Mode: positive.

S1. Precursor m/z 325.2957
strong (>30%): 112.1120 [C7H14N+] 129.1386 [C7H17N2+ loss of C11H20N2O] 180.1382 [C11H18NO+ loss of C7H19N3] 325.2959 [C18H37N4O+ (precursor)]
medium (5-30%): 81.0335 84.0808 [C5H10N+] 95.0855 [C7H11+] 123.0803 [C8H11O+] 251.2114 [C15H27N2O+ loss of C3H10N2]
weak (<5%): 70.0653 72.0810 [C4H10N+] 85.0283 98.9841 131.0015 135.1143 139.1719 157.1085 177.0543 179.1545 [C11H19N2+ loss of C7H18N2O] 180.0229 189.1249 222.1864 234.1866 252.8523 308.2687
Interpretation: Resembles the [M+H-H2O]+ spectrum of FA 8:2;O amide of spermine (m/z 323.2805); the precursor differs by +H2. Ion formula C18H37N4O+. Suggests two more hydrogens (a reduced form). Treat the relationship as a lead only. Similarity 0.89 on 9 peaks. Retention 5.1 min.

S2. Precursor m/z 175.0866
strong (>30%): 118.0651 [C8H8N+ loss of C2H3NO] 130.0652 [C9H8N+ loss of CH3NO] 157.0761 [C10H9N2+ loss of H2O] 158.0600 [C10H8NO+ loss of NH3]
medium (5-30%): 70.0655 [C4H8N+ loss of C6H3NO] 156.0679 175.0866 [C10H11N2O+ (precursor)]
weak (<5%): 73.0286 83.0493 85.0283 87.0443 89.9470 91.0548 95.0489 98.9752 111.0433 115.0391 116.0707 119.0854 125.0018 126.9554 127.0387 128.0235 129.0182 130.0977 133.1002 139.0383 144.9659 148.9768
Interpretation: Likely formula C10H10N2O ([M+H]+, ion C10H11N2O+). (p = 0.99). Retention 5.1 min.
Ranked candidates for C10H10N2O [M+H]+: 2-amino-1-(1H-indol-3-yl)ethanone, NCC(=O)c1c[nH]c2ccccc12, p=0.33; none of these, p=0.67

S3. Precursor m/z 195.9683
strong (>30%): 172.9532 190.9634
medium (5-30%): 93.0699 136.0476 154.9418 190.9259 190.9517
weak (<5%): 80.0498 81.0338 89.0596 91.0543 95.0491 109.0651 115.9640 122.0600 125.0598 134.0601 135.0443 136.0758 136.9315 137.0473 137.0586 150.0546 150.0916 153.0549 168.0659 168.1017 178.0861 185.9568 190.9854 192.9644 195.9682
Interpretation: Not annotated. Retention 6.7 min.

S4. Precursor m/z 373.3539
strong (>30%): 112.1120 [C7H14N+] 129.1386 [C7H17N2+] 373.3539 [C20H45N4O2+ (precursor)]
medium (5-30%): 72.0811 [C4H10N+] 84.0809 [C5H10N+] 135.0439 [C8H7O2+] 210.1851 228.1959 [C13H26NO2+ loss of C7H19N3] 299.2685 [C17H35N2O2+ loss of C3H10N2]
weak (<5%): 70.0655 98.0599 107.0493 130.1225 135.1168 153.0549 163.0391 203.2235 282.2416 355.3438 356.3276
Interpretation: Likely formula C20H44N4O2 ([M+H]+, ion C20H45N4O2+). (p = 0.99). Retention 7.2 min.
Ranked candidates for C20H44N4O2 [M+H]+: CCCCCC(O)CCCC(=O)NCCCNCCCCNCCCN (in silico), p=0.09; CCCCCCC(O)CCC(=O)NCCCNCCCCNCCCN (in silico), p=0.06; none of these, p=0.85

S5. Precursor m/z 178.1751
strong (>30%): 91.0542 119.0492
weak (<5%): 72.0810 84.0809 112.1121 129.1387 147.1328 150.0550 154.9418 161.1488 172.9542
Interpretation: Not annotated. Retention 7.2 min.

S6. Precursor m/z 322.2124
strong (>30%): 72.0810 [C4H10N+] 145.0284 [C9H5O2+ loss of C8H23N3O] 177.0547 [C10H9O3+ loss of C7H19N3] 234.1125 [C13H16NO3+ loss of C4H12N2] 305.1850 [C17H25N2O3+ loss of NH3] 322.2127 [C17H28N3O3+ (precursor)]
medium (5-30%): 70.0654 [C4H8N+] 84.0808 [C5H10N+] 86.0965 [C5H12N+] 160.0752 [C10H10NO+ loss of C7H18N2O2] 251.1374
weak (<5%): 84.0444 94.8647 110.0714 112.1122 117.0338 129.1025 129.1388 136.0619 139.0653 139.9963 150.8122 176.9371 234.0219 237.9075 251.0464 261.2100
Interpretation: Likely formula C17H27N3O3 ([M+H]+, ion C17H28N3O3+). (p = 0.99). Retention 7.3 min.
Ranked candidates for C17H27N3O3 [M+H]+: COc1cc(C=CC(=O)NCCCNCCCCN)ccc1O (in silico), p=0.18; COc1cc(C=CC(=O)NCCCCNCCCN)ccc1O, p=0.16; none of these, p=0.66

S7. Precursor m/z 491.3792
strong (>30%): 84.0809 [C5H10N+] 98.0964 [C6H12N+] 112.1121 [C7H14N+] 184.1696 [C11H22NO+] 491.3802 [C24H51N4O6+ (precursor)]
medium (5-30%): 70.0654 [C4H8N+] 72.0810 [C4H10N+] 86.0965 [C5H12N+] 110.0967 [C7H12N+] 127.1118 [C8H15O+] 129.1387 [C7H17N2+] 185.1283 [C9H17N2O2+] 203.1392 [C9H19N2O3+] 210.1850 [C13H24NO+] 221.1498 [C9H21N2O4+] 253.2273 [C15H29N2O+] 255.2427 [C15H31N2O+] 284.2701 [C16H34N3O+] 298.2841 [C17H36N3O+ loss of C7H15NO5] 329.3278 [C18H41N4O+ loss of C6H10O5] 353.3271 [C20H41N4O+ loss of C4H10O5] 419.3375 437.3504 [C24H45N4O3+ loss of 3 H2O] 455.3598 [C24H47N4O4+ loss of 2 H2O] 473.3703 [C24H49N4O5+ loss of H2O]
weak (<5%): 111.0439 127.1229 [C7H15N2+] 130.1224 153.1386 [C9H17N2+] 198.1860 [C12H24NO+] 202.1071 [C9H16NO4+] 241.2267 267.2439 [C16H31N2O+] 365.3270 [C21H41N4O+ loss of C3H10O5] 371.3387 395.3378 [C22H43N4O2+ loss of C2H8O4]
Interpretation: Likely formula C24H50N4O6 ([M+H]+, ion C24H51N4O6+). (p = 0.93). Retention 7.5 min.

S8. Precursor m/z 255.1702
strong (>30%): 219.1494 [C13H19N2O+ loss of 2 H2O] 237.1599 [C13H21N2O2+ loss of H2O] 255.1701 [C13H23N2O3+ (precursor)]
medium (5-30%): 72.0811 [C4H10N+ loss of C9H13NO3] 184.1696 [C11H22NO+ loss of C2HNO2] 191.1542 [C12H19N2+ loss of CH2O2 + H2O]
weak (<5%): 70.0655 [C4H8N+ loss of C9H15NO3] 79.0543 [C6H7+ loss of C7H16N2O3] 81.0699 83.0492 [C5H7O+ loss of C8H16N2O2] 84.0808 [C5H10N+ loss of C8H13NO3] 86.0964 91.0542 93.0699 95.0855 98.0964 107.0602 [C6H7N2+ loss of C7H16O3] 108.0680 109.0763 109.1013 112.1120 [C7H14N+ loss of C6H9NO3] 121.0759 [C7H9N2+ loss of C6H14O3] 122.0837 123.0560 125.0957 127.1116 [C8H15O+ loss of C5H8N2O2] 131.0858 135.0804 136.0616 140.0337 155.0447 173.1324 201.1406 209.1648 232.1676
Interpretation: Ion formula C13H23N2O3+; adduct and structure open. (p = 0.98). Retention 7.7 min.
Ranked candidates for C13H22N2O3 [M+H]+: O=C(O)CCCCCCCCC(O)c1cnc[nH]1 (in silico), p=0.11; none of these, p=0.89

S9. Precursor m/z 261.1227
strong (>30%): 84.0445 [C4H6NO+ loss of C10H11NO2] 86.0965 [C5H12N+ loss of C9H5NO3] 98.0601 [C5H8NO+ loss of C9H9NO2] 126.0550 [C6H8NO2+ loss of C8H9NO] 132.1019
medium (5-30%): 70.0654 [C4H8N+ loss of C10H9NO3] 87.0441 [C4H7O2+ loss of C10H10N2O] 116.0707 [C5H10NO2+ loss of C9H7NO] 120.0806 [C8H10N+ loss of C6H7NO3] 130.0500 [C5H8NO3+ loss of C9H9N] 142.0500 [C6H8NO3+ loss of C8H9N] 198.1122 243.1128 [C14H15N2O2+ loss of H2O] 244.1182
weak (<5%): 81.0701 84.0808 [C5H10N+ loss of C9H7NO3] 85.0284 86.0599 98.0963 112.1121 130.0649 [C9H8N+ loss of C5H9NO3] 157.0755 169.0854 170.1168 180.0793 225.0997 243.1347
Interpretation: Tentative composition C14H17N2O3+. (p = 0.69). Retention 7.8 min.

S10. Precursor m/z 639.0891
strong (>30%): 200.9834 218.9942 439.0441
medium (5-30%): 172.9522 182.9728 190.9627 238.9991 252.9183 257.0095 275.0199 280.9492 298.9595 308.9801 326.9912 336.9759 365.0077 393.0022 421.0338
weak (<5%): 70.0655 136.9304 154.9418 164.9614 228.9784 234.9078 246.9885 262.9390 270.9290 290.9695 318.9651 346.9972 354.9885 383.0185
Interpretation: Unknown. Retention 7.9 min.

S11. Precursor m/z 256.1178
strong (>30%): 192.1018 [C11H14NO2+ loss of CH2O2 + H2O] 238.1073 [C12H16NO4+ loss of H2O]
medium (5-30%): 72.0810 [C4H10N+ loss of C8H8O5] 84.0808 [C5H10N+ loss of C7H8O5] 91.0542 [C7H7+ loss of C5H11NO5] 124.0392 [C6H6NO2+ loss of C6H12O3] 136.0395 [C7H6NO2+ loss of C5H12O3] 184.1697 185.1732 238.1791 256.1175 [C12H18NO5+ (precursor)]
weak (<5%): 70.0655 73.0844 79.0543 81.0700 86.0966 93.0698 95.0856 98.0968 109.0283 111.0441 112.1121 124.0752 127.1121 135.0439 163.0750 175.0756 200.9833 218.9943 237.0286
Interpretation: Likely formula C12H17NO5 ([M+H]+, ion C12H18NO5+). (p = 0.94). Retention 7.9 min.

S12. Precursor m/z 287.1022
strong (>30%): 114.0550 [C5H8NO2+ loss of C10H7NO2] 142.0499 [C6H8NO3+ loss of C9H7NO]
medium (5-30%): 84.0445 [C4H6NO+] 170.0448 [C7H8NO4+ loss of C8H7N] 287.1024 [C15H15N2O4+ (precursor)]
weak (<5%): 70.0654 95.0604 96.0443 130.0651 [C9H8N+ loss of C6H7NO4] 141.0658 213.1024
Interpretation: Tentative composition C15H15N2O4+. (p = 0.82). Retention 8.0 min.

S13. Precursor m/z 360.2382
strong (>30%): 88.0758 [C4H10NO+] 130.0863 [C6H12NO2+] 360.2389 [C18H34NO6+ (precursor)]
medium (5-30%): 70.0654 [C4H8N+] 71.0494 [C4H7O+] 84.0808 [C5H10N+] 86.0966 [C5H12N+] 112.0757 [C6H10NO+] 156.1020 [C8H14NO2+] 342.2281 [C18H32NO5+ loss of H2O]
weak (<5%): 72.0810 81.0700 82.0652 83.0492 86.0600 95.0854 96.0808 100.0757 102.0915 109.0650 109.1011 111.0805 114.0913 123.1167 126.0915 128.1069 144.1014 170.1174 [C9H16NO2+ loss of C9H18O4] 173.1176 177.0546 188.1281 [C9H18NO3+ loss of C9H16O3] 198.1853 202.1071 284.1853 324.2157 342.3138
Interpretation: Tentative composition C18H34NO6+. (p = 0.70). Retention 8.0 min.

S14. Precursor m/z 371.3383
strong (>30%): 100.0757 [C5H10NO+] 112.1120 [C7H14N+] 371.3381 [C20H43N4O2+ (precursor)]
medium (5-30%): 84.0809 [C5H10N+] 129.1385 [C7H17N2+] 171.1492 [C9H19N2O+] 198.1850 [C12H24NO+ loss of C8H19N3O] 297.2529 [C17H33N2O2+ loss of C3H10N2] 354.3117 [C20H40N3O2+ loss of NH3]
weak (<5%): 70.0654 72.0446 72.0810 [C4H10N+] 81.0700 86.0965 89.0598 99.0917 [C5H11N2+] 102.0913 106.0651 [C7H8N+] 123.1166 127.1118 133.0862 137.0235 151.0390 167.0817 168.0657 179.0341 184.1694 [C11H22NO+ loss of C9H21N3O] 202.1073 209.0442 209.0793 210.1488 245.2337 [C12H29N4O+ loss of C8H14O] 255.2431 [C15H31N2O+ loss of C5H12N2O] 314.2789
Interpretation: Likely formula C20H42N4O2 ([M+H]+, ion C20H43N4O2+). (p = 0.74). Retention 8.1 min.

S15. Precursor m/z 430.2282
strong (>30%): 73.0286 [C3H5O2+] 85.0284 [C4H5O2+] 97.0284 [C5H5O2+] 115.0390 [C5H7O3+] 119.1066 [C6H15O2+] 127.0389 [C6H7O3+] 133.0495 [C5H9O4+] 145.0495 [C6H9O4+]
medium (5-30%): 87.0442 [C4H7O2+] 109.0284 [C6H5O2+] 163.0600 [C6H11O5+] 223.0603 [C11H11O5+] 241.0703 251.1489 [C11H23O6+ loss of C6H13NO5] 259.0810 412.3210
weak (<5%): 70.0656 71.0131 81.0335 84.0808 86.0963 91.0390 [C3H7O3+] 99.0440 [C5H7O2+] 101.0960 [C6H13O+] 102.0912 103.0388 [C4H7O3+] 193.0494 [C10H9O4+] 199.0602 [C9H11O5+] 215.1280 [C11H19O4+] 217.0710 [C9H13O6+] 250.1904 269.1899 271.2053 277.0920 281.1591 [C12H25O7+ loss of C5H11NO4] 295.1024
Interpretation: Level 3: related to the [M+NH4]+ ion of 3-Hexenylvicianoside, CCC=CCCOC1OC(COC2OCC(O)C(O)C2O)C(O)C(O)C1O, with +H2O (+18.0106 Da). Ion formula C17H36NO11+. The link is tentative. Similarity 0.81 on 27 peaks. Retention 8.2 min.

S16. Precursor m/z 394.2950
strong (>30%): 91.0542 [C7H7+] 394.2954 [C23H40NO4+ (precursor)]
medium (5-30%): 233.0266 302.2318 [C16H32NO4+ loss of C7H8]
weak (<5%): 81.0699 84.0810 95.0854 123.0802 140.1069 163.0388 [C9H7O3+] 185.0212 224.2013 224.2370 [C15H30N+ loss of C8H10O4] 226.2164 240.2320 [C15H30NO+ loss of C8H10O3] 242.2117 242.2466 284.2220 286.2374 [C16H32NO3+ loss of C7H8O] 334.2737 376.2837
Interpretation: Ion formula C23H40NO4+; adduct and structure open. (p = 0.95). Retention 8.3 min.

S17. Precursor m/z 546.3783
strong (>30%): 84.0809 [C5H10N+] 546.3820 [C32H52NO6+ (precursor)]
medium (5-30%): 70.0655 [C4H8N+] 73.0287 [C3H5O2+] 86.0966 [C5H12N+] 144.1022 [C7H14NO2+] 145.1015 [C11H13+] 147.1166 [C11H15+] 161.1326 [C12H17+] 255.2108 [C19H27+] 414.3382 [C27H44NO2+ loss of C5H8O4]
weak (<5%): 79.0548 81.0702 [C6H9+] 85.0284 [C4H5O2+] 93.0701 [C7H9+] 95.0855 [C7H11+] 97.0285 105.0700 [C8H9+] 107.0855 [C8H11+] 112.1125 [C7H14N+] 115.0387 [C5H7O3+] 119.0861 [C9H11+] 121.1014 [C9H13+] 131.0855 [C10H11+] 133.1011 [C10H13+] 135.1170 [C10H15+] 142.1229 [C8H16NO+] 157.1008 159.1174 [C12H15+] 173.1333 [C13H17+] 201.1244 238.9873 288.1454 [C13H22NO6+] 385.1855 405.2662 479.7141
Interpretation: Likely formula C32H51NO6 ([M+H]+, ion C32H52NO6+). (p = 0.94). Retention 8.5 min.

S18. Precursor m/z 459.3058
strong (>30%): 84.0445 [C4H6NO+] 130.0499 [C5H8NO3+] 147.0764 [C5H11N2O3+]
medium (5-30%): 101.0710 [C4H9N2O+] 277.2160 [C18H29O2+ loss of C5H14N2O5]
weak (<5%): 72.0811 79.0544 81.0701 84.0810 85.0285 86.0965 91.0543 93.0698 [C7H9+] 95.0855 97.1013 102.0549 105.0699 107.0855 109.0648 109.1013 119.0854 121.1012 125.0959 135.1167 149.1325 161.1323 165.0902 184.1697 269.1862 295.2256 406.2578 415.1923 423.2832 441.2896 447.3455 448.3488
Interpretation: Likely formula C23H42N2O7 ([M+H]+, ion C23H43N2O7+). (p = 0.97). Retention 8.7 min.

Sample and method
Organism or sample type: Solanum lycopersicum
Acquired on: Q Exactive
Preparation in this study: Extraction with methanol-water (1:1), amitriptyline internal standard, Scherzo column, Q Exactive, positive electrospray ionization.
Time: 1 days post planting
Method: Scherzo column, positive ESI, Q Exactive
Material: Seedling
Extract: methanol-water (1:1)
Dataset: Tomato Endophyte Positive Mode
Tags: Tomato, Endophyte
